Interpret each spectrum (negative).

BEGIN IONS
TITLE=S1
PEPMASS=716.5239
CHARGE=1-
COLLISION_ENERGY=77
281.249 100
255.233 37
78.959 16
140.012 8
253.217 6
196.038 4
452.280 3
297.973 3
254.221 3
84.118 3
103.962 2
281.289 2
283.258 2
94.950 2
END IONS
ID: phosphatidylethanolamine; PE 16:0_18:1; C39H76NO8P; [M-H]-. Chain lengths come from the fragments; sn-positions and double-bond positions are open. Eluted at 3.6 min.
Annotated peaks: 281.249 = C18H33O2-; 255.233 = C16H31O2-; 253.217 = C16H29O2-; 140.012 = C2H7NO4P-; 78.959 = O3P-

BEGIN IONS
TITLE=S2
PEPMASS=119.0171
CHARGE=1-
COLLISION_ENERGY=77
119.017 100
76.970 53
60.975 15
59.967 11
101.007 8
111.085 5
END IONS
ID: Tentative composition C4H7O2S-. Class: Sulfonyls. (p = 0.51). Eluted at 3.6 min.
Annotated peaks: 119.017 = C4H7O2S- (precursor); 101.007 = C4H5OS- loss of H2O; 76.970 = CHO2S- loss of C3H6; 60.975 = CHOS- loss of C3H6O

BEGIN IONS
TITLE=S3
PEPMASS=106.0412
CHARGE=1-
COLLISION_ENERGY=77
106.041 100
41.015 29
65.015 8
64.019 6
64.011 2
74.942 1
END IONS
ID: Likely formula C5H5N3 ([M-H]-, ion C5H4N3-). (p = 0.90). Eluted at 3.6 min.
Annotated peaks: 106.041 = C5H4N3- (precursor); 65.015 = C3HN2- loss of C2H3N; 64.019 = C4H2N- loss of CH2N2
Candidates for C5H5N3 [M-H]-, with the chance of each: 11% 5-ethynyl-1H-imidazol-2-amine, C#Cc1cnc(N)[nH]1; 4% CC(CC#N)=NC#N (in silico); 85% something else

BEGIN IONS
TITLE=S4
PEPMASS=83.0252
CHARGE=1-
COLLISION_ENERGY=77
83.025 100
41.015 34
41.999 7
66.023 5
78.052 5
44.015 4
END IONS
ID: The ion is C3H3N2O-. (p = 1.00). Eluted at 3.6 min.
Annotated peaks: 83.025 = C3H3N2O- (precursor); 66.023 = C3H2N2-•; 44.015 = CH2NO- loss of C2HN; 41.999 = CNO- loss of C2H3N
Candidates for C3H4N2O [M-H]-, with the chance of each: 28% 1,3-Dihydroimidazol-2-one, O=c1[nH]cc[nH]1; 4% Cyanoacetamide, N#CCC(N)=O; 68% something else

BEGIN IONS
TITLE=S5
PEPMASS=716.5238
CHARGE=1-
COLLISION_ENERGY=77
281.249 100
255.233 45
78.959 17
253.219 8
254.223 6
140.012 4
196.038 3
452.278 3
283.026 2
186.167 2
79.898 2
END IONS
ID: Fragments are those of a phosphatidylethanolamine. Mass fits PE 16:0_18:1, C39H76NO8P, as [M-H]-. Chain lengths come from the fragments; sn-positions and double-bond positions are open. Eluted at 3.6 min.
Annotated peaks: 281.249 = C18H33O2-; 255.233 = C16H31O2-; 78.959 = O3P-

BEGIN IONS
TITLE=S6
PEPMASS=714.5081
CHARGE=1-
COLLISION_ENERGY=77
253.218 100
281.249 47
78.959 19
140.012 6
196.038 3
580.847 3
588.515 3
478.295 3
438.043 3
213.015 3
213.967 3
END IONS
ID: phosphatidylethanolamine; PE 16:1_18:1; C39H74NO8P; [M-H]-. Eluted at 3.6 min.
Annotated peaks: 281.249 = C18H33O2-; 253.218 = C16H29O2-; 140.012 = C2H7NO4P-; 78.959 = O3P-

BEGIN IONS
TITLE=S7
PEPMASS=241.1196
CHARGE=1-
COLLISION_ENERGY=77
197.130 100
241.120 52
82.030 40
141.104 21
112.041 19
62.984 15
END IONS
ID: Likely formula C11H18N2O4 ([M-H]-, ion C11H17N2O4-). Class: Carboxylic acids and derivatives. (p = 0.99). Eluted at 3.6 min.
Annotated peaks: 241.120 = C11H17N2O4- (precursor); 197.130 = C10H17N2O2- loss of CO2; 141.104 = C7H13N2O-; 112.041 = C5H6NO2-; 82.030 = C4H4NO-
Candidates for C11H18N2O4 [M-H]-, with the chance of each: 6% Pyroglutamylleucine, CC(C)CC(NC(=O)C1CCC(=O)N1)C(=O)O; 6% PyroglutamylIsoleucine, CCC(C)C(NC(=O)C1CCC(=O)N1)C(=O)O; 88% something else

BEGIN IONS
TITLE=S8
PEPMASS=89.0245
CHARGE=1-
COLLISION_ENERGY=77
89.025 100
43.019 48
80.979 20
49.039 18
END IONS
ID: The ion is C3H5O3-. (p = 1.00). Eluted at 3.6 min.
Annotated peaks: 89.025 = C3H5O3- (precursor); 43.019 = C2H3O- loss of CH2O2

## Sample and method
Sample origin: Escherichia coli
Instrument: Thermo Orbitrap Exploris 240
Sample metadata: strain: clinical isolate; material: bacterial cell pellet; time: 2 h; dose: 4x MIC
Title: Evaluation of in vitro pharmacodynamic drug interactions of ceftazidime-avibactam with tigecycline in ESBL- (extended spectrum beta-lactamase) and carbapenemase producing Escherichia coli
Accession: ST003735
